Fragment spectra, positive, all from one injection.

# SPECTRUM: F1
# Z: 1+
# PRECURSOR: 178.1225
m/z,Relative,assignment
58.0655,21.4,C3H8N+
91.0540,7.9,C7H7+ (loss of C4H9NO)
119.0491,56.2,C8H7O+ (loss of C3H9N)
143.0486,6.9,
178.1225,100.0,C11H16NO+ precursor
Call: The ion is C11H16NO+. Likely class: Benzene and substituted derivatives. Confidence 1.00. Elutes at 148 s.
Candidates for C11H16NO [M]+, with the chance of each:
(3-formylphenyl)methyl-trimethylazanium, C[N+](C)(C)Cc1cccc(C=O)c1 (0.34)
(2-formylphenyl)methyl-trimethylazanium, C[N+](C)(C)Cc1ccccc1C=O (0.27)
trimethyl(phenacyl)azanium, C[N+](C)(C)CC(=O)c1ccccc1 (0.16)
(4-formylphenyl)methyl-trimethylazanium, C[N+](C)(C)Cc1ccc(C=O)cc1 (0.04)
other (0.19)

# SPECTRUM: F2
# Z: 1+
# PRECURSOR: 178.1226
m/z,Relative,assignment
58.0655,18.3,C3H8N+
91.0416,5.7,C6H5N+•
91.0540,10.5,C7H7+ (loss of C4H9NO)
98.0259,6.0,
119.0490,55.0,C8H7O+ (loss of C3H9N)
134.8255,5.3,
178.1224,100.0,C11H16NO+ precursor
Call: The ion is C11H16NO+. Confidence 1.00. Elutes at 193 s.
Candidates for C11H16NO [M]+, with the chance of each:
(3-formylphenyl)methyl-trimethylazanium, C[N+](C)(C)Cc1cccc(C=O)c1 (0.34)
(2-formylphenyl)methyl-trimethylazanium, C[N+](C)(C)Cc1ccccc1C=O (0.27)
trimethyl(phenacyl)azanium, C[N+](C)(C)CC(=O)c1ccccc1 (0.16)
(4-formylphenyl)methyl-trimethylazanium, C[N+](C)(C)Cc1ccc(C=O)cc1 (0.04)
other (0.19)

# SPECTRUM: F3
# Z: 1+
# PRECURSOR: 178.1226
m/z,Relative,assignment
50.9131,4.5,
51.0491,4.7,
58.0656,29.2,C3H8N+
91.0540,12.4,C7H7+ (loss of C4H9NO)
119.0491,52.0,C8H7O+ (loss of C3H9N)
119.0850,9.4,C9H11+ (loss of C2H5NO)
121.1009,7.3,C9H13+ (loss of C2H3NO)
122.0962,52.6,C8H12N+ (loss of C3H4O)
124.9775,4.8,
161.1327,5.4,
173.8546,6.1,
178.1227,100.0,C11H16NO+ precursor
Call: The ion is C11H16NO+. Confidence 1.00. Elutes at 170 s.
Candidates, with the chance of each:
4-[2-(methylamino)propyl]benzaldehyde, CNC(C)Cc1ccc(C=O)cc1 as [M+H]+ (0.23)
trimethyl(phenacyl)azanium, C[N+](C)(C)CC(=O)c1ccccc1 as [M]+ (0.04)
other (0.73)

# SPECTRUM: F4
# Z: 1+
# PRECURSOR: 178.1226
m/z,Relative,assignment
58.0656,20.6,C3H8N+
70.0175,4.8,
91.0541,20.4,C7H7+ (loss of C4H9NO)
119.0491,62.5,C8H7O+ (loss of C3H9N)
178.1225,100.0,C11H16NO+ precursor
Call: The ion is C11H16NO+. Likely class: Benzene and substituted derivatives. Confidence 1.00. Elutes at 216 s.
Candidates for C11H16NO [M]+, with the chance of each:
(3-formylphenyl)methyl-trimethylazanium, C[N+](C)(C)Cc1cccc(C=O)c1 (0.34)
(2-formylphenyl)methyl-trimethylazanium, C[N+](C)(C)Cc1ccccc1C=O (0.27)
trimethyl(phenacyl)azanium, C[N+](C)(C)CC(=O)c1ccccc1 (0.16)
(4-formylphenyl)methyl-trimethylazanium, C[N+](C)(C)Cc1ccc(C=O)cc1 (0.04)
other (0.19)

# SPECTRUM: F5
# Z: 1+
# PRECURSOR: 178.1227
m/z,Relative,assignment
58.0655,20.1,C3H8N+
91.0541,12.7,C7H7+ (loss of C4H9NO)
119.0490,43.1,C8H7O+ (loss of C3H9N)
178.1225,100.0,C11H16NO+ precursor
Call: The ion is C11H16NO+. Likely class: Benzene and substituted derivatives. Confidence 1.00. Elutes at 239 s.
Candidates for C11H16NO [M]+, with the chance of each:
(3-formylphenyl)methyl-trimethylazanium, C[N+](C)(C)Cc1cccc(C=O)c1 (0.34)
(2-formylphenyl)methyl-trimethylazanium, C[N+](C)(C)Cc1ccccc1C=O (0.27)
trimethyl(phenacyl)azanium, C[N+](C)(C)CC(=O)c1ccccc1 (0.16)
(4-formylphenyl)methyl-trimethylazanium, C[N+](C)(C)Cc1ccc(C=O)cc1 (0.04)
other (0.19)

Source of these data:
Source given for the study: environmental samples
Instrument: Q Exactive
Method: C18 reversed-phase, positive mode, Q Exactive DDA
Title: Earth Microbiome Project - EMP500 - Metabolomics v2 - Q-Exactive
